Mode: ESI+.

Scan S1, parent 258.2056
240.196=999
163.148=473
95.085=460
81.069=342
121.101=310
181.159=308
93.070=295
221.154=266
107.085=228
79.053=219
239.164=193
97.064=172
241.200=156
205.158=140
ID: Ion formula C14H28NO3+; adduct and structure open. tR 386 s.

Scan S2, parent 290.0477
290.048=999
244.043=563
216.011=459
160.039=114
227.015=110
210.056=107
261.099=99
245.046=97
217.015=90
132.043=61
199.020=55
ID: Likely formula C14H11NO4S ([M+H]+, ion C14H12NO4S+). Likely class: Naphthalenes. tR 445 s.
Ranked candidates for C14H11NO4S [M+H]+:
- O=C1C2=C(SCCC(C(=O)O)N2)C(=O)c2ccccc21 (in silico): 0.20
- not listed: 0.80

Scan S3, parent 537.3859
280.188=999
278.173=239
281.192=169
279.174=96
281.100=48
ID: Ion formula C28H54N2NaO6+; adduct and structure open. tR 391 s.

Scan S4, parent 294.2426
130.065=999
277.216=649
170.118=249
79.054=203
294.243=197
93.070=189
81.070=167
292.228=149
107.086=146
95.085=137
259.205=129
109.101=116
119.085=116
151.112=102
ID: Ion formula C18H32NO2+; adduct and structure open. tR 422 s.

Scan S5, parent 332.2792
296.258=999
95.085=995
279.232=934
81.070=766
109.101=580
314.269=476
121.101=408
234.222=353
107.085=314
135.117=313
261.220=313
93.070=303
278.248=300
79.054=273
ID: Ion formula C18H38NO4+; adduct and structure open. tR 407 s.

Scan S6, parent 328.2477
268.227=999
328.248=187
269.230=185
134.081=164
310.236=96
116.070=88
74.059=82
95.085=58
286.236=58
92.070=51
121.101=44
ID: Ion formula C18H34NO4+; adduct and structure open. tR 457 s.

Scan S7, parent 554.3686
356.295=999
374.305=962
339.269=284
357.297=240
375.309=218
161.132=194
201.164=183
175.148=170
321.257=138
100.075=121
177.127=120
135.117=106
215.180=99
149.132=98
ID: Peaks explained: 374.305 C24H40NO2+, 356.295 C24H38NO+, 161.132 C12H17+. Likely formula C30H51NO8 ([M+H]+, ion C30H52NO8+). Likely class: Steroids and steroid derivatives. tR 460 s.

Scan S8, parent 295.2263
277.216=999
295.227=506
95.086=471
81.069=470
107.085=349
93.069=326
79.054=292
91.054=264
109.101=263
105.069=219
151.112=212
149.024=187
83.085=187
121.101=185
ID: Ion formula C18H31O3+; adduct and structure open. tR 471 s.

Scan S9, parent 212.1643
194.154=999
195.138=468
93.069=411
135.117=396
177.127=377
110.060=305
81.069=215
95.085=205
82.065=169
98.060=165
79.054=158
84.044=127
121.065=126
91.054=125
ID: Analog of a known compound (NCC1(CC(=O)O)CC2CCC2C1); mass difference +28.0313, +C2H4. That gives C12H21NO2 ([M+H]+). Treat the relationship as a lead only. tR 302 s.

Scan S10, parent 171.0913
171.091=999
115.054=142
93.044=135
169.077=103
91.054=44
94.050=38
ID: Likely formula C11H10N2 ([M+H]+, ion C11H11N2+). tR 363 s.

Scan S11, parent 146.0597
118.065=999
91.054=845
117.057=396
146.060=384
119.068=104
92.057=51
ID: Ion formula C9H8NO+; adduct and structure open. tR 276 s.

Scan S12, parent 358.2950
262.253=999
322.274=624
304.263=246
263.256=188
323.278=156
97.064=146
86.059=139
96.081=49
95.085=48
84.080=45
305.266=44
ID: Ion formula C20H40NO4+; adduct and structure open. tR 493 s.

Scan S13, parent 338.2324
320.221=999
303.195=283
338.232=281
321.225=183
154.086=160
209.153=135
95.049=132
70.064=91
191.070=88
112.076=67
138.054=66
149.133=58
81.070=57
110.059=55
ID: Likely formula C19H31NO4 ([M+H]+, ion C19H32NO4+). tR 387 s.

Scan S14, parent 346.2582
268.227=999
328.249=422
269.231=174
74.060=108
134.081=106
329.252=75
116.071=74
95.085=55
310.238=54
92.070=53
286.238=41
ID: Likely formula C18H35NO5 ([M+H]+, ion C18H36NO5+). tR 458 s.

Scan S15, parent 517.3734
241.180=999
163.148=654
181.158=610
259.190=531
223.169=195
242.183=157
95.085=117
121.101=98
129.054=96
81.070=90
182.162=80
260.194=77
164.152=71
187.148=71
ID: Fragment formulas: 259.190 C14H27O4+, 241.180 C14H25O3+, 181.158 C12H21O+, 163.148 C12H19+. Ion formula C28H53O8+; adduct and structure open. tR 438 s.

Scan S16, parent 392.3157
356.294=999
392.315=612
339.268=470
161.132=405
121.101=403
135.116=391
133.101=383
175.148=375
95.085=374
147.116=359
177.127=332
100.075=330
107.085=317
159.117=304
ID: Fragment formulas: 356.294 C24H38NO+, 339.268 C24H35O+, 161.132 C12H17+, 135.116 C10H15+, 133.101 C10H13+, 121.101 C9H13+. Ion formula C24H42NO3+; adduct and structure open. Likely class: Steroids and steroid derivatives. tR 479 s.

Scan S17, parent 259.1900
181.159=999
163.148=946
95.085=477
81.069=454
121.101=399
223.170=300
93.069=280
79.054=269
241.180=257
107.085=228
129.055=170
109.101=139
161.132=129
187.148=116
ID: Assigned ions: 181.159 C12H21O+, 163.148 C12H19+, 95.085 C7H11+, 81.069 C6H9+. Ion formula C14H27O4+; adduct and structure open. tR 433 s.

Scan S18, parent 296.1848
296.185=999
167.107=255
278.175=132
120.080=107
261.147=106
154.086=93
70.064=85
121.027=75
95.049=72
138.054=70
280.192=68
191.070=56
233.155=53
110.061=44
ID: Fragment formulas: 278.175 C16H24NO3+, 167.107 C10H15O2+. Ion formula C16H26NO4+; adduct and structure open. tR 287 s.

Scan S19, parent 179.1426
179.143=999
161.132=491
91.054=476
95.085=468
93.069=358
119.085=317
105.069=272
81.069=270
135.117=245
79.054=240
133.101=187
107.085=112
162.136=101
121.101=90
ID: Fragment formulas: 161.132 C12H17+, 95.085 C7H11+, 93.069 C7H9+, 91.054 C7H7+. Ion formula C12H19O+; adduct and structure open. tR 337 s.

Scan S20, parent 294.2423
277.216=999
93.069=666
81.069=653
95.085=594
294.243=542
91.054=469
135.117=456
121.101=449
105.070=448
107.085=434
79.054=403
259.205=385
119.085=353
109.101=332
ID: Ion formula C18H32NO2+; adduct and structure open. tR 451 s.

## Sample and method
Acquired on: impact II
Sample: run type: blank; method: positive mode, impact II
Study: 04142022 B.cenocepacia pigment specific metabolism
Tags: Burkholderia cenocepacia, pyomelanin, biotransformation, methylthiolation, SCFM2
